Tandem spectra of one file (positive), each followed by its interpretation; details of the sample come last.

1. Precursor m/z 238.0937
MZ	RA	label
220.083	85	C9H10N5O2+ (H2O lost)
218.067	135
201.042	125
195.075	104
194.067	92
193.058	464
192.088	805	C8H10N5O+ (CH2O2 lost)
191.079	68
190.074	79
175.061	172	C8H7N4O+ (CH5NO2 lost)
174.077	66
173.046	153
166.072	367	C6H8N5O+ (C3H4O2 lost)
165.064	999	C8H9N2O2+ (CH3N3O lost)
164.058	179
152.055	66
150.065	145	C7H8N3O+ (C2H4N2O2 lost)
149.045	71
148.042	81
147.064	116
146.034	69
122.071	64
Interpretation: Level 3: C9H11N5O3 | [M+H]+ | Sepiapterin or isomer | CC(O)C(=O)C1=Nc2c(O)nc(=N)[nH]c2NC1. Retention time: 31 s.

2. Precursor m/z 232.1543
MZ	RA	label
232.155	51	C11H22NO4+ (precursor)
218.069	172
201.039	253
194.066	69
193.059	999
192.052	69
190.072	178
180.051	139
175.060	63
173.046	282
165.064	119
164.054	91
163.060	101
148.039	191
147.066	85	C6H11O4+ (C5H11N lost)
145.051	100
144.099	61	C7H14NO2+ (C4H8O2 lost)
135.030	70
123.042	92	C7H7O2+ (C4H15NO2 lost)
121.038	195
107.036	61
85.029	520	C4H5O2+ (C7H17NO2 lost)
Interpretation: Level 3: CAR 4:0 | C11H21NO4 | [M+H]+. Retention time: 34 s.

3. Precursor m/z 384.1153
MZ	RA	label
384.110	27	C14H18N5O8+ (precursor)
254.080	26
253.076	79
252.072	999	C9H10N5O4+ from *n1cnc2c(NC(CC(=O)O)C(=O)O)ncnc21
238.095	35
234.063	184	C9H8N5O3+ (C5H10O5 lost)
221.120	22
220.117	148
216.057	22
213.122	30
206.067	113
202.110	86
192.051	186
188.055	105
184.094	25
162.078	183
136.063	120
90.057	23
70.068	24
Interpretation: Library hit: S-N6-succinyladenosine; C14H17N5O8; [M+H]+; O=C(O)CC(Nc1ncnc2c1ncn2C1OC(CO)C(O)C1O)C(=O)O. Retention time: 37 s.

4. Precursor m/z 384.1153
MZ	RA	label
384.119	26
253.077	93
252.073	999	C9H10N5O4+ from *n1cnc2c(NC(CC(=O)O)C(=O)O)ncnc21
235.070	21
234.062	160
206.068	103
193.059	23
192.051	138
188.056	143
162.076	218
136.063	96
Interpretation: Level 2: S-N6-succinyladenosine | C14H17N5O8 | [M+H]+ | O=C(O)CC(Nc1ncnc2c1ncn2C1OC(CO)C(O)C1O)C(=O)O. Retention time: 42 s.

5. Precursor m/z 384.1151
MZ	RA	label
384.113	33	C14H18N5O8+ (precursor)
253.079	116
252.073	999	C9H10N5O4+ from *n1cnc2c(NC(CC(=O)O)C(=O)O)ncnc21
234.062	151
206.066	127
192.052	158
189.060	21
188.057	121
163.083	26
162.078	216	C7H8N5+
136.063	158
Interpretation: Putatively S-N6-succinyladenosine (C14H17N5O8, [M+H]+): O=C(O)CC(Nc1ncnc2c1ncn2C1OC(CO)C(O)C1O)C(=O)O. Retention time: 43 s.

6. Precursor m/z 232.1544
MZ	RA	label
232.153	70	C11H22NO4+ (precursor)
218.063	38
201.040	64
194.067	30
193.060	285
192.049	53
191.057	32
180.055	66
173.081	54	C8H13O4+ (C3H9N lost)
173.044	74
165.063	78
164.055	76
163.058	44
148.042	48
147.066	49
144.101	136	C7H14NO2+ (C4H8O2 lost)
137.044	38
122.038	33
121.039	84
85.029	999	C4H5O2+ (C7H17NO2 lost)
Interpretation: Ion formula C11H22NO4+; adduct and structure open. Retention time: 45 s.

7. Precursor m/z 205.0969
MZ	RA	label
189.073	23
188.071	146	C11H10NO2+ (NH3 lost)
170.059	189	C11H8NO+ (H2O + NH3 lost)
159.092	135	C10H11N2+ tryptophan immonium
155.062	44
147.065	75
146.060	999	C9H8NO+ (C2H5NO lost)
145.083	65
144.080	443	C10H10N+ (CH3NO2 lost)
144.049	25
143.073	429
142.065	202	C10H8N+ (CH5NO2 lost)
133.084	32
132.081	267	C9H10N+ from *Cc1c[nH]c2ccccc12
131.069	28
130.066	160	C9H8N+ indolylmethyl (quinolinium)
119.068	66
118.065	821	C8H8N+ from *c1c[nH]c2ccccc12
117.060	131
116.063	26
115.054	161	C9H7+ (C2H6N2O2 lost)
91.055	51	C7H7+ (C4H6N2O2 lost)
Interpretation: C11H12N2O2, seen as [M+H]+. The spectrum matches Tryptophan, NC(Cc1c[nH]c2ccccc12)C(=O)O (MSI level 2). Retention time: 48 s.

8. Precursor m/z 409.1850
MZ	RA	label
205.097	247	C11H13N2O2+
189.075	124
188.071	999	C11H10NO2+
159.091	38
146.062	220
144.082	64
Interpretation: Ion formula C22H25N4O4+; adduct and structure open. Retention time: 57 s.
Possible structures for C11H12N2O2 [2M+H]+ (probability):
  Tryptophan, NC(Cc1c[nH]c2ccccc12)C(=O)O (30%)
  none of these (70%)

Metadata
Source given for the study: food metagenome
Instrument: maXis
Study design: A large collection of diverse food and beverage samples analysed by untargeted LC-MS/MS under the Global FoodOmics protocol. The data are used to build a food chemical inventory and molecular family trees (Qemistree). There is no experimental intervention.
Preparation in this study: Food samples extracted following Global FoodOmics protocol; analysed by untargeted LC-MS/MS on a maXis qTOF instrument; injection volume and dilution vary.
Material: xxs trout (head 16)
Title: GFOP - subsets - Qemistree
MassIVE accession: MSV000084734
